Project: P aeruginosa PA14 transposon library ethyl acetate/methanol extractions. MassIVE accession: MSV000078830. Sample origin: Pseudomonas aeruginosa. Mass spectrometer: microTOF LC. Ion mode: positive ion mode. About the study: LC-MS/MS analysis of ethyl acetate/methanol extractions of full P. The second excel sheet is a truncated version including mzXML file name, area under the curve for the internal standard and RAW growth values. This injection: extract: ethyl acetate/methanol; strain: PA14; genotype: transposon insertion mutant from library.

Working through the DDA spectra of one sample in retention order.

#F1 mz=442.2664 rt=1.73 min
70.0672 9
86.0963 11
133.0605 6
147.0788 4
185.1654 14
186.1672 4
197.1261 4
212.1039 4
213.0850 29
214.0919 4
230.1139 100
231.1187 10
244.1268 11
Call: Fragment formulas: 230.1139 C9H16N3O4+, 185.1654 C10H21N2O+, 133.0605 C4H9N2O3+, 86.0963 C5H12N+. Ion C20H36N5O6+, likely [M+H]+ of C20H35N5O6; structure open.
Candidates for C20H35N5O6 [M+H]+, with the chance of each: CCC(C)C(N)C(=O)NC(C(=O)N1CCCC1C(=O)NC(CC(N)=O)C(=O)O)C(C)C (in silico) 10% | CC(C)CC(N)C(=O)NC(C(=O)N1CCCC1C(=O)NC(CC(N)=O)C(=O)O)C(C)C (in silico) 7% | something else 83%

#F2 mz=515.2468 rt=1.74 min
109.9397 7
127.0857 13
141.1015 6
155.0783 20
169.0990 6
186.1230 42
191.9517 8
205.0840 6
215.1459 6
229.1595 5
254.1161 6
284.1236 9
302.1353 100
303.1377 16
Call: Main product ions: 284.1236 C12H18N3O5+, 229.1595 C16H21O+, 186.1230 C8H16N3O2+, 169.0990 C8H13N2O2+, 141.1015 C7H13N2O+, 127.0857 C6H11N2O+. Ion C21H35N6O9+, likely [M+H]+ of C21H34N6O9; structure open. Likely class: Carboxylic acids and derivatives.
Candidates for C21H34N6O9 [M+H]+, with the chance of each: CC(C)C(NC(=O)C(N)CC(N)=O)C(=O)N1CCCC1C(=O)NCC(=O)NC(CCC(=O)O)C(=O)O (in silico) 21% | something else 79%

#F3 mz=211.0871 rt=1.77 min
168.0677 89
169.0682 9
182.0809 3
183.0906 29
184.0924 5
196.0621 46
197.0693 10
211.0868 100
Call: Fragments: 197.0693 C12H9N2O+, 183.0906 C12H11N2+. [M+H]+ of C13H10N2O: Pyocyanin, C[n+]1c2ccccc2nc2c([O-])cccc21. Likely class: Diazanaphthalenes.
Candidates for C13H10N2O [M+H]+, with the chance of each: Pyocyanin, C[n+]1c2ccccc2nc2c([O-])cccc21 90% | something else 10%

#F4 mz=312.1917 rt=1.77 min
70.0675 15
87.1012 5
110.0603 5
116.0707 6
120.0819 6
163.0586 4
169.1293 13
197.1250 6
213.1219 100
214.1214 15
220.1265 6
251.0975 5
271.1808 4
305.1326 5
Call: Assigned ions: 214.1214 C14H16NO+, 213.1219 C10H17N2O3+, 120.0819 C8H10N+. [M+H]+ of C15H25N3O4: Val-pro-pro, CC(C)C(N)C(=O)N1CCCC1C(=O)N1CCCC1C(=O)O, or an isomer much like it. Likely class: Polypeptides.
Candidates for C15H25N3O4 [M+H]+, with the chance of each: Val-pro-pro, CC(C)C(N)C(=O)N1CCCC1C(=O)N1CCCC1C(=O)O 94% | something else 6%

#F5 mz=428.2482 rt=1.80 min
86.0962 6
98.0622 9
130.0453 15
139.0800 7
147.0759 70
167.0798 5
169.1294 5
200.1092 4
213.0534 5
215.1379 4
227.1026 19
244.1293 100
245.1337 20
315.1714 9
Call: Main product ions: 315.1714 C18H23N2O3+, 244.1293 C10H18N3O4+, 227.1026 C10H15N2O4+, 213.0534 C13H9O3+, 147.0759 C5H11N2O3+, 86.0962 C5H12N+. Ion C19H34N5O6+, likely [M+H]+ of C19H33N5O6; structure open. Likely class: Polypeptides.
Candidates for C19H33N5O6 [M+H]+, with the chance of each: CCC(C)C(NC(=O)C(C)N)C(=O)N1CCCC1C(=O)NC(CCC(N)=O)C(=O)O (in silico) 14% | CC(C)CC(NC(=O)C(C)N)C(=O)N1CCCC1C(=O)NC(CCC(N)=O)C(=O)O (in silico) 9% | something else 77%

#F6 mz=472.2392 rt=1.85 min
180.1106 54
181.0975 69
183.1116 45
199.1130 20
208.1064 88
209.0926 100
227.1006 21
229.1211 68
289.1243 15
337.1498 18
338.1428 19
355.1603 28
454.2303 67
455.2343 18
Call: Fragment formulas: 209.0926 C10H13N2O3+, 181.0975 C9H13N2O2+. Ion C20H34N5O8+, likely [M+H]+ of C20H33N5O8; structure open.
Candidates for C20H33N5O8 [M+H]+, with the chance of each: CC(C)C(NC(=O)C(CCC(=O)O)NC(=O)C1CCCN1C(=O)C(N)CCC(N)=O)C(=O)O (in silico) 12% | something else 88%

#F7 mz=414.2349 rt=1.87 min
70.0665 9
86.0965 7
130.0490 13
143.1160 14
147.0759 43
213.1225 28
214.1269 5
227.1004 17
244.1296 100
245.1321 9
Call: Ion C18H32N5O6+, likely [M+H]+ of C18H31N5O6; structure open. Likely class: Polypeptides.
Candidates for C18H31N5O6 [M+H]+, with the chance of each: CCC(C)C(NC(=O)CN)C(=O)N1CCCC1C(=O)NC(CCC(N)=O)C(=O)O (in silico) 11% | CC(C)CC(NC(=O)CN)C(=O)N1CCCC1C(=O)NC(CCC(N)=O)C(=O)O (in silico) 10% | something else 79%

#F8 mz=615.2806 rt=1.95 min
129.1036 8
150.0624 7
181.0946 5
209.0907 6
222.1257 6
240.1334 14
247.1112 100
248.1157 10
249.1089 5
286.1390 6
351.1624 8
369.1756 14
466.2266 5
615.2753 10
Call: Assigned ions: 240.1334 C11H18N3O3+, 129.1036 C6H13N2O+. Ion C26H43N6O9S+, likely [M+H]+ of C26H42N6O9S; structure open. Likely class: Polypeptides.
Candidates for C26H42N6O9S [M+H]+, with the chance of each: CSCCC(NC(=O)C1CCCN1C(=O)C(CCC(=O)O)NC(=O)C(CCCCN)NC(=O)C1CCC(=O)N1)C(=O)O (in silico) 23% | something else 77%

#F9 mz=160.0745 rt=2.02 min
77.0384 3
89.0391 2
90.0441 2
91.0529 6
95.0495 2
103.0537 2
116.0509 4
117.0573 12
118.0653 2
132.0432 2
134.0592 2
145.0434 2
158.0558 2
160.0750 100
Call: Fragment formulas: 132.0432 C8H6NO+, 118.0653 C8H8N+, 116.0509 C8H6N+, 91.0529 C7H7+, 89.0391 C7H5+, 77.0384 C6H5+. The ion is C10H10NO+.
Candidates for C10H9NO [M+H]+, with the chance of each: Hydroxymethylquinoline, Cc1cc(O)c2ccccc2n1 26% | 6-ethenyl-2-methyl-1,3-benzoxazole, C=Cc1ccc2nc(C)oc2c1 3% | something else 71%

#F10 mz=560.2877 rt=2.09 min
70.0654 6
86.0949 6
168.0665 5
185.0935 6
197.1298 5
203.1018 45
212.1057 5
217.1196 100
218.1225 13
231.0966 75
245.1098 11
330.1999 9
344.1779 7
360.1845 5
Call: Fragments: 231.0966 C9H15N2O5+, 217.1196 C9H17N2O4+. Ion C24H42N5O10+, likely [M+H]+ of C24H41N5O10; structure open. Likely class: Polypeptides.
Candidates for C24H41N5O10 [M+H]+, with the chance of each: CCC(C)C(NC(=O)C(CCC(=O)O)NC(=O)C(N)C(C)O)C(=O)N1CCCC1C(=O)NC(C(=O)O)C(C)O (in silico) 10% | CC(C)CC(NC(=O)C(CCC(=O)O)NC(=O)C(N)C(C)O)C(=O)N1CCCC1C(=O)NC(C(=O)O)C(C)O (in silico) 5% | something else 85%

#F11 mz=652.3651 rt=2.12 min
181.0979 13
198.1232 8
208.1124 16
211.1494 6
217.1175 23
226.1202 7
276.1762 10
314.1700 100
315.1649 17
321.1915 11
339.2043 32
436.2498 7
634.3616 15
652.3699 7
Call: Assigned ions: 634.3616 C30H48N7O8+, 208.1124 C15H14N+, 198.1232 C9H16N3O2+, 181.0979 C9H13N2O2+. Ion C30H50N7O9+, likely [M+H]+ of C30H49N7O9; structure open. Likely class: Polypeptides.
Candidates for C30H49N7O9 [M+H]+, with the chance of each: CC(C)CC(NC(=O)C1CCCN1C(=O)C(N)CCC(N)=O)C(=O)N1CCCC1C(=O)N1CCCC1C(=O)NC(C(=O)O)C(C)O (in silico) 8% | CCC(C)C(NC(=O)C1CCCN1C(=O)C(N)CCC(N)=O)C(=O)N1CCCC1C(=O)N1CCCC1C(=O)NC(C(=O)O)C(C)O (in silico) 4% | something else 88%

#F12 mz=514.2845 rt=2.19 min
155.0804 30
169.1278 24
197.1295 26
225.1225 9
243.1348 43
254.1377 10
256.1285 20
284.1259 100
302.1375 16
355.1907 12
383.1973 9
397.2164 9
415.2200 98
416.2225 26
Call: Assigned ions: 415.2200 C18H31N4O7+, 284.1259 C12H18N3O5+, 256.1285 C11H18N3O4+, 243.1348 C11H19N2O4+, 197.1295 C10H17N2O2+, 155.0804 C7H11N2O2+. Ion C23H40N5O8+, likely [M+H]+ of C23H39N5O8; structure open.
Candidates for C23H39N5O8 [M+H]+, with the chance of each: CC(C)CC(NC(=O)C(CCC(=O)O)NC(=O)CNC(=O)C1CCCN1C(=O)C(N)C(C)C)C(=O)O (in silico) 7% | CCC(C)C(NC(=O)C(CCC(=O)O)NC(=O)CNC(=O)C1CCCN1C(=O)C(N)C(C)C)C(=O)O (in silico) 4% | something else 89%

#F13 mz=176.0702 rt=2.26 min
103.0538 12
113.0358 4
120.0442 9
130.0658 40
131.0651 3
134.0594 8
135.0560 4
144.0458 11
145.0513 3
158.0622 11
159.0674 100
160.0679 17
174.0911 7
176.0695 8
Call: Fragment formulas: 144.0458 C9H6NO+, 134.0594 C8H8NO+, 130.0658 C9H8N+, 120.0442 C7H6NO+, 103.0538 C8H7+. Ion C10H10NO2+, likely [M+H]+ of C10H9NO2; structure open. Likely class: Quinolines and derivatives.
Candidates for C10H9NO2 [M+H]+, with the chance of each: 1-hydroxy-2-methylquinolin-4-one, Cc1cc(=O)c2ccccc2n1O 46% | something else 54%

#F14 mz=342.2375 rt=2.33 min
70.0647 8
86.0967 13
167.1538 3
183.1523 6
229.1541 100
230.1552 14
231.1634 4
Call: Peaks explained: 229.1541 C11H21N2O3+, 86.0967 C5H12N+. [M+H]+ of C17H31N3O4: diprotin A, CCC(C)C(N)C(=O)N1CCCC1C(=O)NC(C(=O)O)C(C)CC, or an isomer much like it. Likely class: Carboxylic acids and derivatives.
Candidates for C17H31N3O4 [M+H]+, with the chance of each: diprotin A, CCC(C)C(N)C(=O)N1CCCC1C(=O)NC(C(=O)O)C(C)CC 14% | Leu-Pro-Ile, CCC(C)C(NC(=O)C1CCCN1C(=O)C(N)CC(C)C)C(=O)O 4% | Ile-Pro-Leu, CCC(C)C(N)C(=O)N1CCCC1C(=O)NC(CC(C)C)C(=O)O 4% | something else 78%

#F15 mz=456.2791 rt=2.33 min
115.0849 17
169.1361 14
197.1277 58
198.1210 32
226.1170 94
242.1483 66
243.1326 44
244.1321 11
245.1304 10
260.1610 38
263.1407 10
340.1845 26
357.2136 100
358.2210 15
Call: Assigned ions: 357.2136 C16H29N4O5+, 260.1610 C11H22N3O4+, 197.1277 C10H17N2O2+. Ion C21H38N5O6+, likely [M+H]+ of C21H37N5O6; structure open.
Candidates for C21H37N5O6 [M+H]+, with the chance of each: CC(C)CC(NC(=O)C(CCC(N)=O)NC(=O)C1CCCN1C(=O)C(N)C(C)C)C(=O)O (in silico) 15% | CCC(C)C(NC(=O)C(CCC(N)=O)NC(=O)C1CCCN1C(=O)C(N)C(C)C)C(=O)O (in silico) 5% | something else 80%

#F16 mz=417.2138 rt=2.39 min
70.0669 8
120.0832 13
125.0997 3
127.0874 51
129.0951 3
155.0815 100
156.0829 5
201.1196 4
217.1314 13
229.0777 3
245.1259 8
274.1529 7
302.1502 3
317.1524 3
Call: Ion C21H29N4O5+, likely [M+H]+ of C21H28N4O5; structure open. Likely class: Polypeptides.
Candidates for C21H28N4O5 [M+H]+, with the chance of each: NC(Cc1ccccc1)C(=O)N1CCCC1C(=O)NCC(=O)N1CCCC1C(=O)O 34% | NCC(=O)N1CCCC1C(=O)NC(Cc1ccccc1)C(=O)N1CCCC1C(=O)O (in silico) 12% | something else 54%

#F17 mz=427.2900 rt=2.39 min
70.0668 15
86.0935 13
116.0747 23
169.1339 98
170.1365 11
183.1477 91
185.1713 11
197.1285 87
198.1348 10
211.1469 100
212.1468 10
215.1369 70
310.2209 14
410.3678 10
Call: Fragment formulas: 215.1369 C10H19N2O3+, 211.1469 C16H19+, 197.1285 C10H17N2O2+, 183.1477 C10H19N2O+, 169.1339 C9H17N2O+, 70.0668 C4H8N+. Ion C21H39N4O5+, likely [M+H]+ of C21H38N4O5; structure open. Likely class: Polypeptides.
Candidates for C21H38N4O5 [M+H]+, with the chance of each: CC(C)CC(N)C(=O)NC(C(=O)N1CCCC1C(=O)NC(C(=O)O)C(C)C)C(C)C (in silico) 4% | CC(C)CC(NC(=O)C(N)C(C)C)C(=O)N1CCCC1C(=O)NC(C(=O)O)C(C)C 4% | CCC(C)C(N)C(=O)NC(C(=O)N1CCCC1C(=O)NC(C(=O)O)C(C)C)C(C)C (in silico) 4% | CCC(C)C(NC(=O)C(N)C(C)C)C(=O)N1CCCC1C(=O)NC(C(=O)O)C(C)C (in silico) 3% | something else 85%

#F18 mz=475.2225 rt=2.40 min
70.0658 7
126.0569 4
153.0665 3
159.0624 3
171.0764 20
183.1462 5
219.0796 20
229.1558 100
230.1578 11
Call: Assigned ions: 229.1558 C11H21N2O3+, 171.0764 C7H11N2O3+, 70.0658 C4H8N+. The ion is C20H35N4O7S+.

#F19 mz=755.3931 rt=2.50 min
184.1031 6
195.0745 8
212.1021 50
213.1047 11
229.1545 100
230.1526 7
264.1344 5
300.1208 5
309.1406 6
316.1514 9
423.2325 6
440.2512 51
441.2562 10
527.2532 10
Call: Fragment formulas: 264.1344 C13H18N3O3+, 230.1526 C15H20NO+, 212.1021 C9H14N3O3+. Ion C33H55N8O12+, likely [M+H]+ of C33H54N8O12; structure open.

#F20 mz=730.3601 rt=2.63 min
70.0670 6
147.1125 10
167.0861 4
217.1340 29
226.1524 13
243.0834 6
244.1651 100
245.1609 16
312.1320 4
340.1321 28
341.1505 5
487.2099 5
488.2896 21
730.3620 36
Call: Peaks explained: 245.1609 C10H21N4O3+, 244.1651 C11H22N3O3+, 217.1340 C13H17N2O+. Ion C35H52N7O8S+, likely [M+H]+ of C35H51N7O8S; structure open. Likely class: Polypeptides.
Candidates for C35H51N7O8S [M+H]+, with the chance of each: CSCCC(NC(=O)C1CCC(=O)N1)C(=O)N1CCCC1C(=O)NC(Cc1ccccc1)C(=O)N1CCCC1C(=O)NC(CCCCN)C(=O)O (in silico) 22% | something else 78%

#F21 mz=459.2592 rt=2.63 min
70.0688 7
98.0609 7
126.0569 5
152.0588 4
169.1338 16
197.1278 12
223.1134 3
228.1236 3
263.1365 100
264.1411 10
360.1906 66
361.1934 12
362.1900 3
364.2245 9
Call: Main product ions: 364.2245 C19H30N3O4+, 360.1906 C19H26N3O4+, 197.1278 C10H17N2O2+, 169.1338 C9H17N2O+. Ion C24H35N4O5+, likely [M+H]+ of C24H34N4O5; structure open. Likely class: Polypeptides.
Candidates for C24H34N4O5 [M+H]+, with the chance of each: CC(C)C(N)C(=O)N1CCCC1C(=O)N1CCCC1C(=O)NC(Cc1ccccc1)C(=O)O (in silico) 23% | something else 77%

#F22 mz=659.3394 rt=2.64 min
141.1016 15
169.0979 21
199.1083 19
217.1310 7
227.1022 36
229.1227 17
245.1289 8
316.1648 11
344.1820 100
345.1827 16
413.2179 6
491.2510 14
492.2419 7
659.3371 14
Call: Fragments: 199.1083 C9H15N2O3+, 169.0979 C8H13N2O2+. Ion C32H47N6O9+, likely [M+H]+ of C32H46N6O9; structure open. Likely class: Carboxylic acids and derivatives.
Candidates for C32H46N6O9 [M+H]+, with the chance of each: CC(N)C(=O)N1CCCC1C(=O)NC(Cc1ccccc1)C(=O)N1CCCC1C(=O)NC(CCC(=O)O)C(=O)NC(C(=O)O)C(C)C (in silico) 22% | something else 78%

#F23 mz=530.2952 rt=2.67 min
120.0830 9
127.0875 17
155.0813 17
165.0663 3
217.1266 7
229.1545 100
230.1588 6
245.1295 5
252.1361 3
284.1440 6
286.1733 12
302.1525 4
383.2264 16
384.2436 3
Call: Ion C27H40N5O6+, likely [M+H]+ of C27H39N5O6; structure open. Likely class: Polypeptides.
Candidates for C27H39N5O6 [M+H]+, with the chance of each: CCC(C)C(NC(=O)C1CCCN1C(=O)CNC(=O)C1CCCN1C(=O)C(N)Cc1ccccc1)C(=O)O 38% | CC(C)CC(NC(=O)C1CCCN1C(=O)CNC(=O)C1CCCN1C(=O)C(N)Cc1ccccc1)C(=O)O (in silico) 12% | something else 50%

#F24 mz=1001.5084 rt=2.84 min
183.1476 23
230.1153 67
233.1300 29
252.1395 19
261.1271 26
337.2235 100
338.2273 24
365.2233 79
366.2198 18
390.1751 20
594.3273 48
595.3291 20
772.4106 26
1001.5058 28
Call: Ion C50H69N10O12+, likely [M+H]+ of C50H68N10O12; structure open.
Candidates for C50H68N10O12 [M+H]+, with the chance of each: CCC(C)C(NC(=O)C1CCCN1C(=O)CNC(=O)C1CCCN1C(=O)C(Cc1ccccc1)NC(=O)C1CCCN1C(=O)C(N)Cc1ccc(O)cc1)C(=O)N1CCCC1C(=O)NC(CC(N)=O)C(=O)O 48% | something else 52%

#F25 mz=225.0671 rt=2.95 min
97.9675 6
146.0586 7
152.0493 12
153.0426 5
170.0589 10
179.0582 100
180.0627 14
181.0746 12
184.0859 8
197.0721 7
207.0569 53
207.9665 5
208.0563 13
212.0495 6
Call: [M+H]+ of C13H8N2O2: phenazine-1-carboxylic acid, O=C(O)c1cccc2nc3ccccc3nc12. Likely class: Diazanaphthalenes.
Candidates for C13H8N2O2 [M+H]+, with the chance of each: phenazine-1-carboxylic acid, O=C(O)c1cccc2nc3ccccc3nc12 93% | something else 7%

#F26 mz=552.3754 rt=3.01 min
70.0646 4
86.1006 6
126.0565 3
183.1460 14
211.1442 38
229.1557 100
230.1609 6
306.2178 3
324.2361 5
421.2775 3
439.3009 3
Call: Assigned ions: 229.1557 C11H21N2O3+, 211.1442 C11H19N2O2+. Ion C28H50N5O6+, likely [M+H]+ of C28H49N5O6; structure open.
Candidates for C28H49N5O6 [M+H]+, with the chance of each: CC(C)CC(N)C(=O)N1CCCC1C(=O)NC(CC(C)C)C(=O)N1CCCC1C(=O)NC(CC(C)C)C(=O)O 33% | CCC(C)C(N)C(=O)N1CCCC1C(=O)NC(C(=O)N1CCCC1C(=O)NC(C(=O)O)C(C)CC)C(C)CC (in silico) 10% | something else 57%

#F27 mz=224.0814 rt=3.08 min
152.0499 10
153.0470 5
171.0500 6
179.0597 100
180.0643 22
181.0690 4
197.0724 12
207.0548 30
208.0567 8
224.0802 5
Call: Fragment formulas: 207.0548 C13H7N2O+, 197.0724 C12H9N2O+, 179.0597 C12H7N2+, 152.0499 C11H6N+. [M+H]+ of C13H9N3O: phenazine-1-carboxamide, NC(=O)c1cccc2nc3ccccc3nc12. Likely class: Diazanaphthalenes.
Candidates for C13H9N3O [M+H]+, with the chance of each: phenazine-1-carboxamide, NC(=O)c1cccc2nc3ccccc3nc12 94% | something else 6%

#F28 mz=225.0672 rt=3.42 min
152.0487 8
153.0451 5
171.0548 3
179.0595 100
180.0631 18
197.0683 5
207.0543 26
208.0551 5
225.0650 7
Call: Peaks explained: 207.0543 C13H7N2O+, 179.0595 C12H7N2+, 152.0487 C11H6N+. [M+H]+ of C13H8N2O2: phenazine-1-carboxylic acid, O=C(O)c1cccc2nc3ccccc3nc12. Likely class: Diazanaphthalenes.
Candidates for C13H8N2O2 [M+H]+, with the chance of each: phenazine-1-carboxylic acid, O=C(O)c1cccc2nc3ccccc3nc12 95% | something else 5%

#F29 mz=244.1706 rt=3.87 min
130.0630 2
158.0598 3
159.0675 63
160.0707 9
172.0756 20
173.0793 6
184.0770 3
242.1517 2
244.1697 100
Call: Assigned ions: 172.0756 C11H10NO+, 158.0598 C10H8NO+. [M+H]+ of C16H21NO: HHQ, CCCCCCCc1cc(=O)c2ccccc2[nH]1. Likely class: Quinolines and derivatives.
Candidates for C16H21NO [M+H]+, with the chance of each: HHQ, CCCCCCCc1cc(=O)c2ccccc2[nH]1 100% | something else 0%

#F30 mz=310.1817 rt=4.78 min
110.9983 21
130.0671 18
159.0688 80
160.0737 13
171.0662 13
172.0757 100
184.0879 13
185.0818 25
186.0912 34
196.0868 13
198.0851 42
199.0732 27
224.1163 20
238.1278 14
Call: Ion C18H25NNaO2+, likely [M+Na]+ of C18H25NO2; structure open. Likely class: Quinolines and derivatives. Another ion of the same compound would help confirm this.

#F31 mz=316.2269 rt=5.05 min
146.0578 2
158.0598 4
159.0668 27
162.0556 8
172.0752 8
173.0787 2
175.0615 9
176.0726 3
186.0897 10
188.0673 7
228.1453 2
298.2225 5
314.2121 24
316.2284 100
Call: Main product ions: 186.0897 C12H12NO+, 176.0726 C10H10NO2+, 172.0752 C11H10NO+, 162.0556 C9H8NO2+, 158.0598 C10H8NO+. Ion C20H30NO2+, likely [M+H]+ of C20H29NO2; structure open. Likely class: Quinolines and derivatives.
Candidates for C20H29NO2 [M+H]+, with the chance of each: 1-hydroxy-2-undecylquinolin-4-one, CCCCCCCCCCCc1cc(=O)c2ccccc2n1O 50% | 3-hydroxy-2-undecyl-1H-quinolin-4-one, CCCCCCCCCCCc1[nH]c2ccccc2c(=O)c1O 7% | 2-decyl-1-hydroxy-3-methylquinolin-4-one, CCCCCCCCCCc1c(C)c(=O)c2ccccc2n1O 4% | something else 39%

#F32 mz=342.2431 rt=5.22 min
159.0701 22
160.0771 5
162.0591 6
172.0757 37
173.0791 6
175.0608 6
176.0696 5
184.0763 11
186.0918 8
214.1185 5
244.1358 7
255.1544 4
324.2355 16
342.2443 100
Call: Assigned ions: 324.2355 C22H30NO+, 244.1358 C15H18NO2+, 186.0918 C12H12NO+, 184.0763 C12H10NO+, 176.0696 C10H10NO2+, 172.0757 C11H10NO+. Ion C22H32NO2+, likely [M+H]+ of C22H31NO2; structure open. Likely class: Quinolines and derivatives.

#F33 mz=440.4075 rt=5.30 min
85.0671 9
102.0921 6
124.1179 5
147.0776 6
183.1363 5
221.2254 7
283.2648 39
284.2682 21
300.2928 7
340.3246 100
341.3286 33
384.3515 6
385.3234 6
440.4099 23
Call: Peaks explained: 384.3515 C23H46NO3+, 340.3246 C21H42NO2+, 300.2928 C18H38NO2+, 283.2648 C18H35O2+, 221.2254 C16H29+, 102.0921 C5H12NO+. Ion C27H54NO3+, likely [M+H]+ of C27H53NO3; structure open. Likely class: Fatty Acyls.
Candidates for C27H53NO3 [M+H]+, with the chance of each: CCCCCCCCCCCCCCCC(=O)OCCN1C(C)(C)CC(O)CC1(C)C (in silico) 21% | something else 79%

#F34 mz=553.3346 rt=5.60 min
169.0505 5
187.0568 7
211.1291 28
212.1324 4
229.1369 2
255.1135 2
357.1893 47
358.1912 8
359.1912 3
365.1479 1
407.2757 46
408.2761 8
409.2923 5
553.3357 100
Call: Peaks explained: 211.1291 C10H20NaO3+, 187.0568 C6H12NaO5+, 169.0505 C8H9O4+. Ion C28H50NaO9+, likely [M+Na]+ of C28H50O9; structure open. Likely class: Fatty Acyls.
Candidates for C28H50O9 [M+Na]+, with the chance of each: CCCCCCC=CCC(CC(=O)OC(CCCCCCC)CC(=O)O)OC1OC(C)C(O)C(O)C1O 12% | CCCCCCCC=CC(CC(=O)O)OC(=O)CC(CCCCCCC)OC1OC(C)C(O)C(O)C1O (in silico) 11% | something else 77%
